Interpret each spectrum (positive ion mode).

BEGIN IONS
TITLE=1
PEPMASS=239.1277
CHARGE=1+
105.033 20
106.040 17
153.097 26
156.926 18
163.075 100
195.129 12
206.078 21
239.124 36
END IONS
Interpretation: Ion C13H19O4+, likely [M+H]+ of C13H18O4; structure open. Likely class: Benzene and substituted derivatives. Confidence 0.93. Eluted at 4.2 min.
Possible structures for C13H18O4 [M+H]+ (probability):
  1-(2-hydroxypropoxy)propan-2-yl benzoate, CC(O)COCC(C)OC(=O)c1ccccc1 (0.30)
  3-(3-hydroxypropoxy)propyl benzoate, O=C(OCCCOCCCO)c1ccccc1 (0.12)
  2-(2-hydroxypropoxy)propyl benzoate, CC(O)COC(C)COC(=O)c1ccccc1 (0.06)
  1-(1-hydroxypropan-2-yloxy)propan-2-yl benzoate, CC(CO)OCC(C)OC(=O)c1ccccc1 (0.06)
  2-(1-hydroxypropan-2-yloxy)propyl benzoate, CC(CO)OC(C)COC(=O)c1ccccc1 (0.03)
  other (0.43)
Peaks:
  m/z 105.033 C7H5O+ loss of C6H14O3
  m/z 163.075 C10H11O2+ loss of C3H8O2

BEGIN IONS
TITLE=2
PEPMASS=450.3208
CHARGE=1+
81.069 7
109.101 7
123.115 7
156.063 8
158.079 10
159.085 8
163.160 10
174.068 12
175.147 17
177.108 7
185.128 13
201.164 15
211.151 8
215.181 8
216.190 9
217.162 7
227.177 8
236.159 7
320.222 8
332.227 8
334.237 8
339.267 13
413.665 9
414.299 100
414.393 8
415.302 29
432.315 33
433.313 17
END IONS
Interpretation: The ion is C26H44NO5+. Confidence 1.00. Eluted at 4.9 min.
Possible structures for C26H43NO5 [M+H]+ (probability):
  glycodeoxycholic acid, CC(CCC(=O)NCC(=O)O)C1CCC2C3CCC4CC(O)CCC4(C)C3CC(O)C12C (0.24)
  other (0.76)
Peaks:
  m/z 81.069 C6H9+
  m/z 109.101 C8H13+
  m/z 175.147 C13H19+
  m/z 201.164 C15H21+
  m/z 215.181 C16H23+
  m/z 227.177 C17H23+
  m/z 320.222 C19H30NO3+ loss of C7H14O2
  m/z 334.237 C20H32NO3+ loss of C6H12O2
  m/z 339.267 C24H35O+ loss of C2H9NO4
  m/z 414.299 C26H40NO3+ loss of 2 H2O

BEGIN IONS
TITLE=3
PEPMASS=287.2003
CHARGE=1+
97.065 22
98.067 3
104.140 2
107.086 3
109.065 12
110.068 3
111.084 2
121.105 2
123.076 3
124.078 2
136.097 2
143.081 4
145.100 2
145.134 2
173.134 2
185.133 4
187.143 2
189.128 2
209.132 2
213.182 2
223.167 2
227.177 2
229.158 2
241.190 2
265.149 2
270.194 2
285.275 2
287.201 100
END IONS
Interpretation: The ion is C19H27O2+. Likely class: Steroids and steroid derivatives. Confidence 1.00. Eluted at 4.9 min.
Possible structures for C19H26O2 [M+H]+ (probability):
  4-Androstene-3,17-dione, CC12CCC3C(CCC4=CC(=O)CCC43C)C1CCC2=O (0.24)
  CC1C(=O)CCC2C1CC1C2CCC2=CC(=O)CCC21C (0.09)
  CC12CCCC1C1CCC3=CC(=O)CCC3(C)C1CC2=O (0.06)
  CC12CCC3C(CCC4=CC(=O)CCC43C)C1=CCC2O (0.05)
  CC12CCC(=O)C=C1CCC1C3CCCC(=O)C3CCC12 (0.04)
  other (0.52)
Peaks:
  m/z 97.065 C6H9O+ loss of C13H18O
  m/z 107.086 C8H11+ loss of C11H16O2
  m/z 109.065 C7H9O+ loss of C12H18O
  m/z 145.100 C11H13+ loss of C8H14O2
  m/z 185.133 C14H17+ loss of C5H10O2
  m/z 189.128 C13H17O+ loss of C6H10O
  m/z 209.132 C16H17+ loss of C3H10O2
  m/z 223.167 C14H23O2+ loss of C5H4
  m/z 227.177 C17H23+ loss of C2H4O2
  m/z 229.158 C16H21O+ loss of C3H6O
  m/z 287.201 precursor

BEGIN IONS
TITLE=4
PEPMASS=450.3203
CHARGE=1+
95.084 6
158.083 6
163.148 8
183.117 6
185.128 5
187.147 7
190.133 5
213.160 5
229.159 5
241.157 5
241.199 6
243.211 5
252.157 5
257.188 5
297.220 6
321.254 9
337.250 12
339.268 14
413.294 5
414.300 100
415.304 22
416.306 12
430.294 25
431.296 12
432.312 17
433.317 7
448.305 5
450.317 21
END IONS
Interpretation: glycodeoxycholic acid, CC(CCC(=O)NCC(=O)O)C1CCC2C3CCC4CC(O)CCC4(C)C3CC(O)C12C or a close isomer (C26H43NO5, [M+H]+). Likely class: Steroids and steroid derivatives. Confidence 0.93. Eluted at 5.0 min.
Possible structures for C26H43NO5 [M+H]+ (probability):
  glycodeoxycholic acid, CC(CCC(=O)NCC(=O)O)C1CCC2C3CCC4CC(O)CCC4(C)C3CC(O)C12C (0.45)
  CC(CCC(=O)NCC(=O)O)C1CCC2C3C(O)CC4CCCCC4(C)C3CC(O)C12C (in silico) (0.04)
  Glycoursodeoxycholic acid, CC(CCC(=O)NCC(=O)O)C1CCC2C3C(O)CC4CC(O)CCC4(C)C3CCC12C (0.04)
  other (0.47)
Peaks:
  m/z 163.148 C12H19+
  m/z 183.117 C14H15+
  m/z 187.147 C14H19+
  m/z 229.159 C16H21O+
  m/z 241.157 C17H21O+
  m/z 243.211 C18H27+
  m/z 252.157 C14H22NO3+ loss of C12H22O2
  m/z 257.188 C18H25O+ loss of C8H19NO4
  m/z 337.250 C24H33O+ loss of C2H11NO4
  m/z 339.268 C24H35O+ loss of C2H9NO4
  m/z 414.300 C26H40NO3+ loss of 2 H2O
  m/z 432.312 C26H42NO4+ loss of H2O
  m/z 450.317 precursor

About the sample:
Organism or sample type: Homo sapiens
MS platform: maXis
This injection: treatment: personal products resumed; time: week 8; material: skin swab, Armpit; clinical group: healthy; method: C18 positive ESI, maXis Q-TOF
Data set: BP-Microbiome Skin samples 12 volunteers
